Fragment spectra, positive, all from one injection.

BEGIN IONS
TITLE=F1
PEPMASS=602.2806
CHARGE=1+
167.0702 999 C9H11O3+
211.0964 213 C11H15O4+
193.0859 50 C11H13O3+
END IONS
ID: C28H44NO13+; most likely C28H40O13 as [M+NH4]+. No structure assigned. Energy setting: 27.5.
Ranked candidates for C28H40O13 [M+NH4]+: COc1cc(CCCO)cc(OC)c1OC(CO)Cc1cc(OC)c(OC2OC(CO)C(O)C(O)C2O)c(OC)c1: 14%; COc1cc(CC(COC2OC(CO)C(O)C(O)C2O)Oc2c(OC)cc(CCCO)cc2OC)cc(OC)c1O (in silico): 5%; COc1cc(CC(CO)C(COC2OC(CO)C(O)C(O)C2O)Cc2cc(OC)c(O)c(OC)c2)cc(OC)c1O: 3%; something else: 78%

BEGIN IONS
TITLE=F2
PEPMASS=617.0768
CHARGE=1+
153.0182 999 C7H5O4+
277.0341 660 C13H9O7+
259.0236 209 C13H7O6+
303.0136 190
231.0286 129 C12H7O5+
81.0341 113 C5H5O+
143.0339 105 C6H7O4+
109.0287 87 C6H5O2+
79.0184 61 C5H3O+
69.0342 60 C4H5O+
END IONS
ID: The ion is C27H21O17+. Energy setting: 27.5.

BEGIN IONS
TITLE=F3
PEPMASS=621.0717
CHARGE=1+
221.0080 999
193.0132 240 C9H5O5+
621.0722 215 precursor
81.0342 120 C5H5O+
165.0184 120 C8H5O4+
69.0343 89 C4H5O+
109.0288 89 C6H5O2+
127.0392 66 C6H7O3+
239.0182 52 C10H7O7+
202.9974 50
END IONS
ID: Best ion formula, uncertain: C26H21O18+. Energy setting: 27.5.

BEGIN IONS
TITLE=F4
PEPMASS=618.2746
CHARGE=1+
167.0703 999 C9H11O3+
195.1016 812 C11H15O3+
163.0754 779 C10H11O2+
107.0495 706 C7H7O+
211.0965 417 C11H15O4+
193.0860 413 C11H13O3+
153.0182 352 C7H5O4+
181.0857 310 C10H13O3+
135.0807 252 C9H11O+
209.0811 205 C11H13O4+
END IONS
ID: C28H44NO14+; most likely C28H40O14 as [M+NH4]+. No structure assigned. Energy setting: 27.5.

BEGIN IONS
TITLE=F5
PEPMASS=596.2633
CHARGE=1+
179.0485 999
76.0222 756 C2H6NS+
162.0220 430 C5H8NO3S+
247.1692 422 C16H23O2+
308.0909 360
116.0167 200 C4H6NOS+
596.2639 184 precursor
58.9958 170 C2H3S+
467.2206 131 C23H35N2O6S+ (C5H7NO3 lost)
144.0114 113 C5H6NO2S+
END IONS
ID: C28H42N3O9S+; most likely C28H41N3O9S as [M+H]+. No structure assigned. Energy setting: 27.5.

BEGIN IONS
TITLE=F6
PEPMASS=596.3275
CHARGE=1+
67.0550 999 C5H7+
109.1015 877 C8H13+
229.1432 765 C12H21O4+
301.1645 574 C15H25O6+
125.0963 532 C8H13O+
55.0551 499 C4H7+
81.0705 446 C6H9+
97.1016 410 C7H13+
173.1171 410 C9H17O3+
257.1386 319 C13H21O5+
END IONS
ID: C27H50NO13+; most likely C27H46O13 as [M+NH4]+. No structure assigned. Energy setting: 27.5.

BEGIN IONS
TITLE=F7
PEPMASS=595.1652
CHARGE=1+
325.0702 999 C18H13O6+
457.1132 964 C23H21O10+ (C4H10O5 lost)
295.0600 732 C17H11O5+
337.0705 622 C19H13O6+
307.0597 521 C18H11O5+
379.0807 456
409.0910 400
427.1028 362 C22H19O9+ (C5H12O6 lost)
541.1335 316 C27H25O12+ (3 H2O lost)
439.1017 296
END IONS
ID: Vicenin 2, C27H30O15, [M+H]+, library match (level 2). SMILES c1c(-c2ccc(O)cc2)oc2c(C3OC(CO)C(O)C(O)C3O)c(O)c(C3OC(CO)C(O)C(O)C3O)c(O)c2c1=O Alternative with the same formula: 5,7-dihydroxy-3-(4-hydroxyphenyl)-6,8-bis[3,4,5-trihydroxy-6-(hydroxymethyl)oxan-2-yl]chromen-4-one (O=c1c(-c2ccc(O)cc2)coc2c(C3OC(CO)C(O)C(O)C3O)c(O)c(C3OC(CO)C(O)C(O)C3O)c(O)c12). Energy setting: 27.5.

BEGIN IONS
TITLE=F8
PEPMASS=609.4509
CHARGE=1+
609.4509 999 precursor
81.0705 230 C6H9+
67.0550 226 C5H7+
95.0860 193 C7H11+
93.0704 177 C7H9+
143.0855 163 C11H11+
183.1168 163 C14H15+
591.4407 153 C39H59O4+ (H2O lost)
55.0551 152 C4H7+
169.1012 152 C13H13+
END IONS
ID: The ion is C39H61O5+. Energy setting: 27.5.

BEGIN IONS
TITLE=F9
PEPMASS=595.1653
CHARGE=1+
303.0498 999 C15H11O7+
85.0290 724 C4H5O2+
71.0499 618 C4H7O+
449.1086 263 C21H21O11+ (C6H10O4 lost)
345.0601 245 C17H13O8+
129.0547 226 C6H9O3+
413.0867 155 C21H17O9+ (C6H14O6 lost)
57.0344 120 C3H5O+
163.0600 112 C6H11O5+
315.0503 112 C16H11O7+
END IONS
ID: The ion is C27H31O15+. Energy setting: 27.5.

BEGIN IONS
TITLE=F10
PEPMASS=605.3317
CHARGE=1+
81.0705 999 C6H9+
67.0549 820 C5H7+
605.3310 815 precursor
81.0341 745 C5H5O+
79.0548 728 C6H7+
93.0703 630 C7H9+
91.0547 598 C7H7+
95.0496 588 C6H7O+
105.0702 456 C8H9+
587.3209 452 C33H47O9+ (H2O lost)
END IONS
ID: The ion is C33H49O10+. Energy setting: 27.5.

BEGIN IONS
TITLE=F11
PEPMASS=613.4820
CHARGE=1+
613.4822 999 precursor
81.0705 377 C6H9+
67.0550 341 C5H7+
95.0860 307 C7H11+
93.0704 244 C7H9+
79.0549 194 C6H7+
107.0858 173 C8H11+
105.0702 164 C8H9+
109.1015 162 C8H13+
119.0858 156 C9H11+
END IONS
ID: C39H65O5+; most likely C39H64O5 as [M+H]+. No structure assigned. Likely class: Glycerolipids. Energy setting: 27.5.

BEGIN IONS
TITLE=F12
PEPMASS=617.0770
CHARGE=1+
277.0341 999 C13H9O7+
153.0182 826 C7H5O4+
259.0236 268 C13H7O6+
303.0134 171
231.0288 142 C12H7O5+
143.0339 81 C6H7O4+
69.0342 72 C4H5O+
79.0185 54 C5H3O+
127.0392 44 C6H7O3+
81.0341 40 C5H5O+
END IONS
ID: The ion is C27H21O17+. Energy setting: 27.5.

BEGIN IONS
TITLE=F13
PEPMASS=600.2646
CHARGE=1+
249.1121 999 C14H17O4+
159.0805 115 C11H11O+
187.0753 75 C12H11O2+
131.0856 58 C10H11+
204.0780 49
129.0699 46 C10H9+
END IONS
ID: C28H42NO13+; most likely C28H38O13 as [M+NH4]+. No structure assigned. Energy setting: 27.5.
Ranked candidates for C28H38O13 [M+NH4]+: Lyoniresinol 9'-glucoside, COc1cc(C2c3c(cc(OC)c(O)c3OC)CC(CO)C2COC2OC(CO)C(O)C(O)C2O)cc(OC)c1O: 26%; Lyoniresinol 9-glucoside, COc1cc(C2c3c(cc(OC)c(O)c3OC)CC(COC3OC(CO)C(O)C(O)C3O)C2CO)cc(OC)c1O: 7%; something else: 67%

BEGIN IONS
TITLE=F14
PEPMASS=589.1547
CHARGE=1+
153.0181 999 C7H5O4+
107.0494 594 C7H7O+
317.1017 99 C17H17O6+
171.0287 87 C7H7O5+
127.0391 76 C6H7O3+
297.0604 74 C13H13O8+
143.0339 72 C6H7O4+
81.0341 60 C5H5O+
149.0598 57 C9H9O2+
383.1114 55
END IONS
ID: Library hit: OC1C(O)C(COC(=O)c2cc(O)c(O)c(O)c2)OC(Oc2cc(O)c(C(=O)CCc3ccc(O)cc3)c(O)c2)C1O; C28H28O14; [M+H]+. Stereochemistry is not determined. Energy setting: 27.5.

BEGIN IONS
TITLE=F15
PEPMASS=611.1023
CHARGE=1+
147.0440 999 C9H7O2+
277.0341 333 C13H9O7+
119.0493 291 C8H7O+
91.0547 142 C7H7+
259.0237 101 C13H7O6+
303.0133 74
81.0341 73 C5H5O+
231.0287 67 C12H7O5+
611.1053 53 precursor
109.0287 50 C6H5O2+
END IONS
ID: The ion is C29H23O15+. Energy setting: 27.5.

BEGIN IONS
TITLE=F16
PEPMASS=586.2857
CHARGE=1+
153.0182 999 C7H5O4+
143.1066 424 C8H15O2+
133.1012 420 C10H13+
105.0702 286 C8H9+
315.0706 284 C13H15O9+
219.1743 263 C15H23O+
81.0705 225 C6H9+
125.0962 201 C8H13O+
91.0547 166 C7H7+
147.1168 133 C11H15+
END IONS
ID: C28H44NO12+; most likely C28H40O12 as [M+NH4]+. No structure assigned. Energy setting: 27.5.

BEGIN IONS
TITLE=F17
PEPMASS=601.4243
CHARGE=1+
119.0857 999 C9H11+
105.0703 966 C8H9+
121.1014 913 C9H13+
107.0859 803 C8H11+
93.0704 775 C7H9+
145.1011 735 C11H13+
167.1067 715 C10H15O2+
133.1013 663 C10H13+
91.0547 661 C7H7+
157.1012 582 C12H13+
END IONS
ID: The ion is C40H57O4+. Likely class: Prenol lipids. Energy setting: 27.5.

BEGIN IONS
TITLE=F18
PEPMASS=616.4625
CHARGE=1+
89.0602 999 C4H9O2+
133.0859 555 C6H13O3+
177.1121 265 C8H17O4+
71.0863 261 C5H11+
57.0707 248 C4H9+
85.1018 240 C6H13+
229.2162 141 C14H29O2+
599.4362 118 C30H63O11+ (NH3 lost)
73.0655 101 C4H9O+
273.2423 92 C16H33O3+
END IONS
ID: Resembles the [M+NH4]+ spectrum of Polidocanol (CCCCCCCCCCCCOCCOCCOCCOCCOCCOCCOCCOCCOCCO, m/z 600.4681); the precursor differs by +O. Likely C30H62O11, observed as [M+NH4]+. Likely change: an extra oxygen (hydroxylated or oxidized form). Energy setting: 27.5.

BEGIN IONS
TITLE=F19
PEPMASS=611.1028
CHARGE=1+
147.0440 999 C9H7O2+
277.0341 314 C13H9O7+
119.0493 307 C8H7O+
91.0547 156 C7H7+
259.0236 104 C13H7O6+
81.0341 67 C5H5O+
303.0133 66
231.0287 59 C12H7O5+
109.0287 47 C6H5O2+
END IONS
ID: The ion is C29H23O15+. Energy setting: 27.5.

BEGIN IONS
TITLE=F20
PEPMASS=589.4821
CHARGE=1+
313.2735 999 C19H37O3+
259.2055 848 C18H27O+
333.2419 512 C21H33O3+
81.0705 498 C6H9+
105.0701 464 C8H9+
57.0707 459 C4H9+
119.0858 446 C9H11+
241.1949 437 C18H25+
147.1167 433 C11H15+
93.0703 427 C7H9+
END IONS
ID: C37H65O5+; most likely C37H64O5 as [M+H]+. No structure assigned. Energy setting: 27.5.

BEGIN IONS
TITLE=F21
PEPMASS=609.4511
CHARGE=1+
609.4509 999 precursor
275.2005 992 C18H27O2+
105.0703 657 C8H9+
93.0704 599 C7H9+
81.0705 585 C6H9+
91.0547 565 C7H7+
67.0550 516 C5H7+
79.0549 512 C6H7+
95.0861 426 C7H11+
133.1012 414 C10H13+
END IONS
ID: The ion is C39H61O5+. Energy setting: 27.5.

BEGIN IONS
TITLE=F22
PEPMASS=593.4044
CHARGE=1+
67.0550 999 C5H7+
81.0706 771 C6H9+
93.0704 642 C7H9+
79.0549 600 C6H7+
95.0861 582 C7H11+
121.1013 413 C9H13+
91.0546 397 C7H7+
543.3682 392 C33H51O6+ (CH6O2 lost)
575.3932 390 C34H55O7+ (H2O lost)
105.0703 366 C8H9+
END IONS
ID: The ion is C34H57O8+. Energy setting: 27.5.

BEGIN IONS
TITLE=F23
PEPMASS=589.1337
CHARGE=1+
153.0182 999 C7H5O4+
123.0442 703 C7H7O2+
191.0338 671 C10H7O4+
147.0440 243 C9H7O2+
285.0756 225 C16H13O5+
343.0808 144 C18H15O7+
143.0338 93 C6H7O4+
437.1236 92 C24H21O8+ (C7H4O4 lost)
243.0650 91 C14H11O4+
163.0390 83 C9H7O3+
END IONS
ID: C31H25O12+; most likely C31H24O12 as [M+H]+. No structure assigned. Likely class: Flavonoids. Energy setting: 27.5.

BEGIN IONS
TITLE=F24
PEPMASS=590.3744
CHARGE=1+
393.2843 999 C20H41O7+ (C6H15NO6 lost)
69.0706 625 C5H9+
89.0602 611 C4H9O2+
133.0859 290 C6H13O3+
283.1748 245 C12H27O7+
111.1171 206 C8H15+
411.2948 199 C20H43O8+ (C6H13NO5 lost)
177.1121 142 C8H17O4+
277.0340 98
85.0290 80 C4H5O2+
END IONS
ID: C26H56NO13+; most likely C26H52O13 as [M+NH4]+. No structure assigned. Energy setting: 27.5.

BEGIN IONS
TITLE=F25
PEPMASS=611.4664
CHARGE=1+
611.4664 999 precursor
81.0705 330 C6H9+
67.0550 303 C5H7+
93.0704 271 C7H9+
95.0860 252 C7H11+
105.0702 223 C8H9+
79.0549 204 C6H7+
91.0547 199 C7H7+
119.0857 196 C9H11+
131.0855 157 C10H11+
END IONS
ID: The ion is C39H63O5+. Energy setting: 27.5.

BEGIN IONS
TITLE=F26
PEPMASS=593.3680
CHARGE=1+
81.0705 999 C6H9+
67.0550 888 C5H7+
91.0545 679 C7H7+
79.0549 670 C6H7+
93.0704 642 C7H9+
81.0341 575 C5H5O+
105.0703 518 C8H9+
55.0551 499 C4H7+
95.0860 457 C7H11+
107.0859 378 C8H11+
END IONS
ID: The ion is C33H53O9+. Energy setting: 27.5.

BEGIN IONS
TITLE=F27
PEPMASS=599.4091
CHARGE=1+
599.4092 999 precursor
507.3466 605 C33H47O4+ (C7H8 lost)
105.0702 284 C8H9+
221.1541 280 C14H21O2+
119.0857 248 C9H11+
93.0703 228 C7H9+
145.1010 225 C11H13+
121.1013 220 C9H13+
233.1534 212 C15H21O2+
157.1010 204 C12H13+
END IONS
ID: The ion is C40H55O4+. Likely class: Prenol lipids. Energy setting: 27.5.

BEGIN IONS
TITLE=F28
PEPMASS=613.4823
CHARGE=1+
613.4822 999 precursor
81.0705 374 C6H9+
67.0550 345 C5H7+
95.0860 342 C7H11+
93.0704 251 C7H9+
79.0549 188 C6H7+
107.0859 168 C8H11+
105.0703 161 C8H9+
119.0858 152 C9H11+
121.1014 151 C9H13+
END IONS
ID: C39H65O5+; most likely C39H64O5 as [M+H]+. No structure assigned. Likely class: Glycerolipids. Energy setting: 27.5.

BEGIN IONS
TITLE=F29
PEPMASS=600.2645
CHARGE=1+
249.1121 999 C14H17O4+
159.0804 92 C11H11O+
187.0752 69 C12H11O2+
267.1226 60 C14H19O5+
233.1169 47 C14H17O3+
131.0856 45 C10H11+
204.0780 41
END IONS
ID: C28H42NO13+; most likely C28H38O13 as [M+NH4]+. No structure assigned. Energy setting: 27.5.
Ranked candidates for C28H38O13 [M+NH4]+: Lyoniresinol 9'-glucoside, COc1cc(C2c3c(cc(OC)c(O)c3OC)CC(CO)C2COC2OC(CO)C(O)C(O)C2O)cc(OC)c1O: 26%; Lyoniresinol 9-glucoside, COc1cc(C2c3c(cc(OC)c(O)c3OC)CC(COC3OC(CO)C(O)C(O)C3O)C2CO)cc(OC)c1O: 7%; something else: 67%

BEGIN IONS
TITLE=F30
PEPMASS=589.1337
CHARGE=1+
191.0338 999 C10H7O4+
285.0755 648 C16H13O5+
123.0442 559 C7H7O2+
153.0182 346 C7H5O4+
243.0651 193 C14H11O4+
163.0389 140 C9H7O3+
147.0439 90 C9H7O2+
135.0439 81 C8H7O2+
419.1128 60 C24H19O7+ (C7H6O5 lost)
121.0287 45 C7H5O2+
END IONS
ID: C31H25O12+; most likely C31H24O12 as [M+H]+. No structure assigned. Energy setting: 27.5.

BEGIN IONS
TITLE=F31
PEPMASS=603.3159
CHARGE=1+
603.3139 999 precursor
301.1426 855 C18H21O4+
585.3056 776 C33H45O9+ (H2O lost)
81.0341 770 C5H5O+
95.0496 581 C6H7O+
91.0547 466 C7H7+
79.0549 448 C6H7+
211.1325 438 C12H19O3+
81.0706 419 C6H9+
269.1232 405 C10H21O8+
END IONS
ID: Best ion formula, uncertain: C33H47O10+. Energy setting: 27.5.

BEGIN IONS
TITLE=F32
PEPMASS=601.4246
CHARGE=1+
105.0702 999 C8H9+
119.0857 899 C9H11+
221.1531 881 C14H21O2+
93.0704 839 C7H9+
121.1013 824 C9H13+
107.0858 732 C8H11+
133.1012 669 C10H13+
145.1011 640 C11H13+
157.1012 606 C12H13+
91.0547 598 C7H7+
END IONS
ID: The ion is C40H57O4+. Energy setting: 27.5.

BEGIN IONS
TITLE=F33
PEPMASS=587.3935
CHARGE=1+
335.2578 999 C21H35O3+
235.1328 799 C14H19O3+
67.0550 728 C5H7+
569.3823 665 C35H53O6+ (H2O lost)
309.1701 603 C17H25O5+
123.0442 588 C7H7O2+
95.0496 584 C6H7O+
81.0705 570 C6H9+
79.0549 466 C6H7+
93.0704 452 C7H9+
END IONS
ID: The ion is C35H55O7+. Energy setting: 27.5.

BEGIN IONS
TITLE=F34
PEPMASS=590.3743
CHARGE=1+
393.2844 999 C20H41O7+ (C6H15NO6 lost)
89.0603 699 C4H9O2+
69.0706 679 C5H9+
133.0860 334 C6H13O3+
283.1750 235 C12H27O7+
111.1171 207 C8H15+
411.2952 198 C20H43O8+ (C6H13NO5 lost)
177.1122 159 C8H17O4+
277.0342 143
85.0290 99 C4H5O2+
END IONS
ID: C26H56NO13+; most likely C26H52O13 as [M+NH4]+. No structure assigned. Energy setting: 27.5.

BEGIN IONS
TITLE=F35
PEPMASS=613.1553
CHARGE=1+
299.0912 999 C17H15O5+
107.0495 701 C7H7O+
193.0496 390 C10H9O4+
153.0182 246 C7H5O4+
END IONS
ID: The ion is C30H29O14+. Energy setting: 27.5.

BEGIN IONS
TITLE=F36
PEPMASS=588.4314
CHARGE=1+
89.0602 999 C4H9O2+
133.0859 491 C6H13O3+
71.0863 431 C5H11+
57.0707 306 C4H9+
177.1120 225 C8H17O4+
201.1850 154 C12H25O2+
571.4041 108 C28H59O11+ (NH3 lost)
245.2111 103 C14H29O3+
117.0912 83 C6H13O2+
73.0655 81 C4H9O+
END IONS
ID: C28H62NO11+; most likely C28H58O11 as [M+NH4]+. No structure assigned. Energy setting: 27.5.
Ranked candidates for C28H58O11 [M+NH4]+: CCCCCCCCOCCOCCOCCOCCOCCOCCOCCOCCOCCOCCO: 43%; something else: 57%

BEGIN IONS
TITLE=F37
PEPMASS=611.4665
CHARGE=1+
611.4666 999 precursor
81.0705 392 C6H9+
67.0550 378 C5H7+
93.0704 322 C7H9+
95.0860 307 C7H11+
105.0702 274 C8H9+
119.0857 258 C9H11+
79.0548 254 C6H7+
91.0547 243 C7H7+
107.0859 206 C8H11+
END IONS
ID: The ion is C39H63O5+. Energy setting: 27.5.

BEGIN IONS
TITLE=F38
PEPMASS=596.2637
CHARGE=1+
179.0484 999
76.0222 765 C2H6NS+
162.0220 469 C5H8NO3S+
308.0909 394
247.1693 212 C16H23O2+
116.0167 206 C4H6NOS+
596.2624 203 precursor
58.9958 136 C2H3S+
144.0114 131 C5H6NO2S+
467.2207 129 C23H35N2O6S+ (C5H7NO3 lost)
END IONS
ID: C28H42N3O9S+; most likely C28H41N3O9S as [M+H]+. No structure assigned. Energy setting: 27.5.

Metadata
Species named by the depositors: Vernicia fordii
Mass spectrometer: Q Exactive
Study: Reference metabolome of Vernicia fordii, several tissues, redundant spectra removed
